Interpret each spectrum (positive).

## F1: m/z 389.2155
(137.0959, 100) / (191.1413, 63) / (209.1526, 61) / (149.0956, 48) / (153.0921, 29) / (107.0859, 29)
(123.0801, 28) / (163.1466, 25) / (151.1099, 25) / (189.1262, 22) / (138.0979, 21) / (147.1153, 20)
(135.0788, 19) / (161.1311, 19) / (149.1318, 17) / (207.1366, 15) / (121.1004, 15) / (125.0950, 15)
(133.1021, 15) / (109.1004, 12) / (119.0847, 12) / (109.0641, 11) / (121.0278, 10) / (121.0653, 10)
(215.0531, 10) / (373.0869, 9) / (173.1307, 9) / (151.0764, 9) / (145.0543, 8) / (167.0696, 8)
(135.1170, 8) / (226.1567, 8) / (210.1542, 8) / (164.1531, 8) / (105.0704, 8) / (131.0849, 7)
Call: Likely formula C19H32O8 ([M+H]+, ion C19H33O8+). Confidence 0.94. Elutes at 2.5 min.
Peak assignments: 209.1526: C13H21O2+ | 207.1366: C13H19O2+ | 189.1262: C13H17O+ | 167.0696: C9H11O3+ | 149.1318: C11H17+ | 149.0956: C10H13O+ | 137.0959: C9H13O+ | 135.1170: C10H15+ | 131.0849: C10H11+ | 125.0950: C8H13O+ | 123.0801: C8H11O+ | 121.1004: C9H13+ | 121.0653: C8H9O+ | 121.0278: C7H5O2+ | 119.0847: C9H11+ | 109.1004: C8H13+ | 109.0641: C7H9O+ | 107.0859: C8H11+ | 105.0704: C8H9+

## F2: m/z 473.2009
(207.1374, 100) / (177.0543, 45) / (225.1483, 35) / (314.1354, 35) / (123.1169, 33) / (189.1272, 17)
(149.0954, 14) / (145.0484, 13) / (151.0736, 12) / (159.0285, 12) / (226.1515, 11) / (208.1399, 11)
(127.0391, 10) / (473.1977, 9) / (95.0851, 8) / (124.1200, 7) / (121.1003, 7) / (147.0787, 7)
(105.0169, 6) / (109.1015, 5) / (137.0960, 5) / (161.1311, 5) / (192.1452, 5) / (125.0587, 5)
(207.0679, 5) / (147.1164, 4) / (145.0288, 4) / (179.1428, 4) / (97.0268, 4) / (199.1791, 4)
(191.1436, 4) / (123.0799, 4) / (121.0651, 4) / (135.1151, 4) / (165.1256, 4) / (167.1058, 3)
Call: Likely formula C22H32O11 ([M+H]+, ion C22H33O11+). Confidence 0.91. Elutes at 2.6 min.
Peak assignments: 473.1977: C22H33O11+ (precursor) | 314.1354: C15H22O7+• | 225.1483: C13H21O3+ | 207.1374: C13H19O2+ | 189.1272: C13H17O+ | 179.1428: C12H19O+ | 177.0543: C10H9O3+ | 159.0285: C6H7O5+ | 149.0954: C10H13O+ | 147.1164: C11H15+ | 145.0484: C6H9O4+ | 145.0288: C9H5O2+ | 137.0960: C9H13O+ | 127.0391: C6H7O3+ | 125.0587: C7H9O2+ | 123.1169: C9H15+ | 121.1003: C9H13+ | 109.1015: C8H13+ | 95.0851: C7H11+

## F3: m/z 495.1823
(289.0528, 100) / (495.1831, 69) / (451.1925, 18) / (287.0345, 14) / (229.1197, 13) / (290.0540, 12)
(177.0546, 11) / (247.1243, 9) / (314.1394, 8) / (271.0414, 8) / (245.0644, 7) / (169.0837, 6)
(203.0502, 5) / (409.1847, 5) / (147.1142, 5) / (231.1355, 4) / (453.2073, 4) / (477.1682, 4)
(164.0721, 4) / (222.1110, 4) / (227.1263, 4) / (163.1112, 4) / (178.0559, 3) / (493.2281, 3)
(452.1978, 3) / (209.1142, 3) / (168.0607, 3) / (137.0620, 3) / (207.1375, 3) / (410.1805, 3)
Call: Likely formula C22H32O11 ([M+Na]+, ion C22H32NaO11+). Confidence 0.95. Elutes at 2.6 min.
Peak assignments: 495.1831: C22H32NaO11+ (precursor) | 451.1925: C21H32NaO9+ (loss of CO2) | 289.0528: C9H14NaO9+ | 271.0414: C9H12NaO8+ | 231.1355: C13H20NaO2+ | 229.1197: C13H18NaO2+ | 177.0546: C10H9O3+ | 169.0837: C7H14NaO3+

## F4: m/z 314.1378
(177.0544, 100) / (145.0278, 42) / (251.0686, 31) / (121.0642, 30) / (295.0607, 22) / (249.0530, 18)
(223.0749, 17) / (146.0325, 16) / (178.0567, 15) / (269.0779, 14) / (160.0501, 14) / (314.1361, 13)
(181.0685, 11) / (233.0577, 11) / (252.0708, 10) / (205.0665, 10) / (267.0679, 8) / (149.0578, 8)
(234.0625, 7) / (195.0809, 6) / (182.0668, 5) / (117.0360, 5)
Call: Ion formula C18H20NO4+; adduct and structure open. Confidence 0.99. Elutes at 2.7 min.
Peak assignments: 314.1361: C18H20NO4+ (precursor) | 251.0686: C16H11O3+ (loss of C2H9NO) | 223.0749: C15H11O2+ (loss of C3H9NO2) | 195.0809: C14H11O+ | 177.0544: C10H9O3+ | 145.0278: C9H5O2+ | 121.0642: C8H9O+

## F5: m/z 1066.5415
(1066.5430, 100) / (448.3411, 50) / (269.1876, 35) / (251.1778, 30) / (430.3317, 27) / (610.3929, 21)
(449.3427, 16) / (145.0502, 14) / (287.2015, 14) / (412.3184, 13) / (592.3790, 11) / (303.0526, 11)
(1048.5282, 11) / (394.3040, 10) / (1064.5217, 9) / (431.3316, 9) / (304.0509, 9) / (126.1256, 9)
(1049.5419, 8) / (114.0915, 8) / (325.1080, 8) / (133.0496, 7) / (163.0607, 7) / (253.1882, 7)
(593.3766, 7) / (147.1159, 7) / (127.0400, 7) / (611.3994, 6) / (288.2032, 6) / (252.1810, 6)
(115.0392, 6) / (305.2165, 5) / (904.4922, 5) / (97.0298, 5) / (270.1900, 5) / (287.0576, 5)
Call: Likely formula C50H83NO23 ([M+H]+, ion C50H84NO23+). Likely class: Steroids and steroid derivatives. Confidence 0.94. Elutes at 2.9 min.
Peak assignments: 1066.5430: C50H84NO23+ (precursor) | 1049.5419: C50H83NO22+• | 1048.5282: C50H82NO22+ (loss of H2O) | 611.3994: C30H59O12+ | 610.3929: C33H56NO9+ | 448.3411: C27H46NO4+ | 431.3316: C31H43O+ | 430.3317: C27H44NO3+ | 325.1080: C19H17O5+ | 304.0509: C7H14NO12+ | 287.2015: C19H27O2+ | 251.1778: C19H23+ | 163.0607: C6H11O5+ | 147.1159: C11H15+ | 145.0502: C6H9O4+ | 133.0496: C5H9O4+ | 115.0392: C5H7O3+ | 114.0915: C6H12NO+
Chance of each structure for C50H83NO23 [M+H]+: CC1CCC2(NC1)OC1CC3C4CC(O)C5(O)CC(OC6OC(CO)C(OC7OC(CO)C(O)C(OC8OCC(O)C(O)C8O)C7OC7OC(CO)C(O)C(O)C7O)C(O)C6O)CCC5(C)C4CCC3(C)C1C2C (in silico) 10% | CC1CCC2(NC1)OC1CC3C4CC(O)C5CC(OC6OC(CO)C(OC7OC(CO)C(O)C(OC8OCC(O)C(O)C8O)C7OC7OC(CO)C(O)C(O)C7O)C(O)C6O)C(O)CC5(C)C4CCC3(C)C1C2C (in silico) 5% | CC1CNC2C(C)C3C(CC4C5CCC6CC(OC7OC(CO)C(OC8OC(CO)C(O)C(OC9OCC(O)C(O)C9O)C8OC8OC(CO)C(O)C(O)C8O)C(O)C7O)CCC6(C)C5CCC43C)OC2(O)C1O 3% | other 82%

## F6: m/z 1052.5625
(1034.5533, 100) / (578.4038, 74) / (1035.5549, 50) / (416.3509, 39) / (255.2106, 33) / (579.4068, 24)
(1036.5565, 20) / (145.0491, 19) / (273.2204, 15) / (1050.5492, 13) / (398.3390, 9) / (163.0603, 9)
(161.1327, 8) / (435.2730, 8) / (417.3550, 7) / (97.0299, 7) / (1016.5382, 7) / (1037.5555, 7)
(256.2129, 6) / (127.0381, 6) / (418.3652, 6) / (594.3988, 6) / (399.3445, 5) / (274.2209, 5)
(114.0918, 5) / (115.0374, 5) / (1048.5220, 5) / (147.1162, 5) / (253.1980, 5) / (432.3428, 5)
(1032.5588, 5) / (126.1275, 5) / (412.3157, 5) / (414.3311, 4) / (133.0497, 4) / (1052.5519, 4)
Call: Ion formula C50H86NO22+; adduct and structure open. Likely class: Steroids and steroid derivatives. Confidence 0.99. Elutes at 3.2 min.
Peak assignments: 1034.5533: C50H84NO21+ (loss of H2O) | 1016.5382: C50H82NO20+ (loss of 2 H2O) | 594.3988: C33H56NO8+ | 435.2730: C25H39O6+ | 416.3509: C27H46NO2+ | 399.3445: C24H47O4+ | 273.2204: C19H29O+ | 255.2106: C19H27+ | 163.0603: C6H11O5+ | 161.1327: C12H17+ | 147.1162: C11H15+ | 145.0491: C6H9O4+ | 133.0497: C5H9O4+ | 127.0381: C6H7O3+ | 126.1275: C8H16N+ | 114.0918: C6H12NO+

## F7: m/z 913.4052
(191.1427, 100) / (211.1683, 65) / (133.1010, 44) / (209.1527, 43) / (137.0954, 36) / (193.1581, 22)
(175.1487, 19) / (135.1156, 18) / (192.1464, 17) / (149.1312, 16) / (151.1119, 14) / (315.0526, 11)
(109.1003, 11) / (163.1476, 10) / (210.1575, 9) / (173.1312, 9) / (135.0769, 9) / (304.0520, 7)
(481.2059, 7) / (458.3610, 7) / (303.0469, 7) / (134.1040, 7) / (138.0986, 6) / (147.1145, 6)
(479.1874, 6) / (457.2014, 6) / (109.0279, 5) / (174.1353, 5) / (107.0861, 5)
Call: Ion formula C44H65O20+; adduct and structure open. Confidence 0.92. Elutes at 3.3 min.
Peak assignments: 481.2059: C24H33O10+ | 457.2014: C29H29O5+ | 211.1683: C13H23O2+ | 209.1527: C13H21O2+ | 193.1581: C13H21O+ | 191.1427: C13H19O+ | 175.1487: C13H19+ | 173.1312: C13H17+ | 163.1476: C12H19+ | 151.1119: C10H15O+ | 137.0954: C9H13O+ | 133.1010: C10H13+ | 109.1003: C8H13+ | 109.0279: C6H5O2+ | 107.0861: C8H11+
Chance of each structure for C22H32O10 [2M+H]+: CC1=CC(=O)CC(C)(C)C1C=CC(C)OC1OC(COC(=O)CC(=O)O)C(O)C(O)C1O (in silico) 19% | other 81%

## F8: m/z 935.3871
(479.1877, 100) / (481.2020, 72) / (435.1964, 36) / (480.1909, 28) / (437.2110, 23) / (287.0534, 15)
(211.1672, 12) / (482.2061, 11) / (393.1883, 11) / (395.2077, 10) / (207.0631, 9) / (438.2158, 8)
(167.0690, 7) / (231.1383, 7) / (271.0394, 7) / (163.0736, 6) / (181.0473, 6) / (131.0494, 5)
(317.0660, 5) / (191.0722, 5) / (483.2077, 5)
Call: Ion formula C44H64NaO20+; adduct and structure open. Confidence 0.96. Elutes at 3.3 min.
Peak assignments: 437.2110: C30H29O3+ | 395.2077: C21H31O7+ | 317.0660: C16H13O7+ | 231.1383: C15H19O2+ | 211.1672: C11H24NaO2+ | 207.0631: C9H12NaO4+ | 181.0473: C7H10NaO4+ | 167.0690: C9H11O3+ | 163.0736: C8H12NaO2+ | 131.0494: C9H7O+

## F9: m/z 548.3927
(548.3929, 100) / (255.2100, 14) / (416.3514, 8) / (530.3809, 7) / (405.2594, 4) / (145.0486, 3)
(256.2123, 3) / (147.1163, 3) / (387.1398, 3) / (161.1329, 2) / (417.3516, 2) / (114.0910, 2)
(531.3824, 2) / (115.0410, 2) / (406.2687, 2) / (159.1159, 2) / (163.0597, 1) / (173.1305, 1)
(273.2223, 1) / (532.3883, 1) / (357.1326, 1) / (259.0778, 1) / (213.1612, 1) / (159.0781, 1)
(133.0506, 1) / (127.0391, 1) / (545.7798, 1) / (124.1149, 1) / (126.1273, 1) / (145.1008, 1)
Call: Best ion formula, uncertain: C32H54NO6+. Likely class: Steroids and steroid derivatives. Confidence 0.87. Elutes at 3.6 min.
Peak assignments: 548.3929: C32H54NO6+ (precursor) | 530.3809: C32H52NO5+ (loss of H2O) | 417.3516: C31H45+ | 416.3514: C27H46NO2+ | 406.2687: C24H38O5+• | 273.2223: C19H29O+ | 255.2100: C19H27+ | 163.0597: C6H11O5+ | 161.1329: C12H17+ | 159.1159: C12H15+ | 147.1163: C11H15+ | 145.1008: C11H13+ | 145.0486: C6H9O4+ | 127.0391: C6H7O3+ | 126.1273: C8H16N+ | 115.0410: C8H5N+• | 114.0910: C6H12NO+

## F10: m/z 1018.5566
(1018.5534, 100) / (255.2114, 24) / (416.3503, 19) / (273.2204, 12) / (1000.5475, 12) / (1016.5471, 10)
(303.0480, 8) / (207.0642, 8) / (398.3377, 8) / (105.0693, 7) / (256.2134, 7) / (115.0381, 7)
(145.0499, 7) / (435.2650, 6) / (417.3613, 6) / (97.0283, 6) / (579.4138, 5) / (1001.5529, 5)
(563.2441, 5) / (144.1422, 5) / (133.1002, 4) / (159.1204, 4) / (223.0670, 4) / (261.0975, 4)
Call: Likely formula C50H83NO20 ([M+H]+, ion C50H84NO20+). Likely class: Steroids and steroid derivatives. Confidence 0.95. Elutes at 3.7 min.
Peak assignments: 1000.5475: C50H82NO19+ (loss of H2O) | 579.4138: C33H57NO7+• | 435.2650: C32H35O+ | 417.3613: C27H47NO2+• | 416.3503: C27H46NO2+ | 303.0480: C15H11O7+ | 273.2204: C19H29O+ | 261.0975: C11H17O7+ | 255.2114: C19H27+ | 207.0642: C11H11O4+ | 145.0499: C6H9O4+ | 133.1002: C10H13+ | 115.0381: C5H7O3+ | 105.0693: C8H9+ | 97.0283: C5H5O2+
Chance of each structure for C50H83NO20 [M+H]+: CC1CCC2(NC1)OC1CC3C4CCC5CC(OC6OC(CO)C(OC7OC(CO)C(O)C(OC8OCC(O)C(O)C8O)C7OC7CC(O)C(O)C(CO)O7)C(O)C6O)CCC5(C)C4CCC3(C)C1C2C 11% | Demissine, CC1CCC2C(C)C3C(CC4C5CCC6CC(OC7OC(CO)C(OC8OC(CO)C(O)C(OC9OCC(O)C(O)C9O)C8OC8OC(CO)C(O)C(O)C8O)C(O)C7O)CCC6(C)C5CCC43C)N2C1 10% | CC1CCC2(NC1)OC1CC3C4CCC5CC(OC6OC(CO)C(OC7OC(C)C(O)C(OC8OCC(O)C(O)C8O)C7OC7OC(CO)C(O)C(O)C7O)C(O)C6O)CCC5(C)C4CCC3(C)C1C2C (in silico) 4% | other 75%

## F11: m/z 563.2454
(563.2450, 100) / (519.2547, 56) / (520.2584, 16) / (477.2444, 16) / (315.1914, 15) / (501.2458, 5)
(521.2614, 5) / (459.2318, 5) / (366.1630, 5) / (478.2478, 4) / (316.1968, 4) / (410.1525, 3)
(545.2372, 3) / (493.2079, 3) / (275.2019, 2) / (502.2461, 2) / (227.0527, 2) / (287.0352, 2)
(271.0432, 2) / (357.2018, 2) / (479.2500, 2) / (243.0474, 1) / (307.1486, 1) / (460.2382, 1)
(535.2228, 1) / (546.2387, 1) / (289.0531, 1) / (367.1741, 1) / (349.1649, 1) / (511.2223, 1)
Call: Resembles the [M+Na]+ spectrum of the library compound (C=C1CCC2C(C)(COC3OC(COC(=O)CC(=O)O)C(O)C(O)C3O)CCCC2(C)C1CCC1=CCOC1=O, m/z 589.2619); the precursor differs by -C2H2. 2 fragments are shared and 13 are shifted. Ion C27H40NaO11+, neutral C27H40O11. Probably C2H2 fewer; the site is not known. Treat the relationship as a lead only. Elutes at 3.8 min.
Peak assignments: 563.2450: C27H40NaO11+ (precursor) | 519.2547: C26H40NaO9+ (loss of CO2) | 501.2458: C26H38NaO8+ (loss of CH2O3) | 477.2444: C24H38NaO8+ (loss of C3H2O3) | 459.2318: C24H36NaO7+ | 357.2018: C20H30NaO4+ | 315.1914: C18H28NaO3+ | 289.0531: C9H14NaO9+ | 227.0527: C8H12NaO6+

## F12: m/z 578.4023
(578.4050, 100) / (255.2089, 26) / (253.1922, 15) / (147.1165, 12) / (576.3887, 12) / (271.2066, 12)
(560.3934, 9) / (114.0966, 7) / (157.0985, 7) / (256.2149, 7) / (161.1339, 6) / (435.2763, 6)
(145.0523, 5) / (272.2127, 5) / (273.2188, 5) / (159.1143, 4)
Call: Likely formula C33H55NO7 ([M+H]+, ion C33H56NO7+). Confidence 0.92. Elutes at 4.3 min.
Peak assignments: 578.4050: C33H56NO7+ (precursor) | 560.3934: C33H54NO6+ (loss of H2O) | 435.2763: C25H39O6+ | 271.2066: C19H27O+ | 255.2089: C19H27+ | 147.1165: C11H15+ | 145.0523: C9H7NO+•
Chance of each structure for C33H55NO7 [M+H]+: CC1CCC2(NC1)OC1CC3C4CCC5CC(OC6OC(CO)C(O)C(O)C6O)CCC5(C)C4CCC3(C)C1C2C 44% | Capsicastrine, CC1CCC(C(C)C2C(O)CC3C4CC=C5CC(OC6OC(CO)C(O)C(O)C6O)CCC5(C)C4CCC32C)NC1 13% | other 43%

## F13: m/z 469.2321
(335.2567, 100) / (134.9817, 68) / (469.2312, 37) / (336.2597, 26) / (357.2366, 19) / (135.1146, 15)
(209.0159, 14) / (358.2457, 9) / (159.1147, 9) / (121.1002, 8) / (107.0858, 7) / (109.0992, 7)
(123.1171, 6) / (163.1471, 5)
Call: Likely formula C22H39O7P ([M+Na]+, ion C22H39NaO7P+). Confidence 0.92. Elutes at 5.7 min.
Peak assignments: 469.2312: C22H39NaO7P+ (precursor) | 163.1471: C12H19+ | 134.9817: CH5NaO4P+ | 123.1171: C9H15+ | 121.1002: C9H13+ | 107.0858: C8H11+

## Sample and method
Organism or sample type: Solanum lycopersicum
Instrument: maXis
Sample metadata: method: maXis QTOF, C18, positive mode; material: petiole
Data set: 3D Nightshade MaXis
Keywords: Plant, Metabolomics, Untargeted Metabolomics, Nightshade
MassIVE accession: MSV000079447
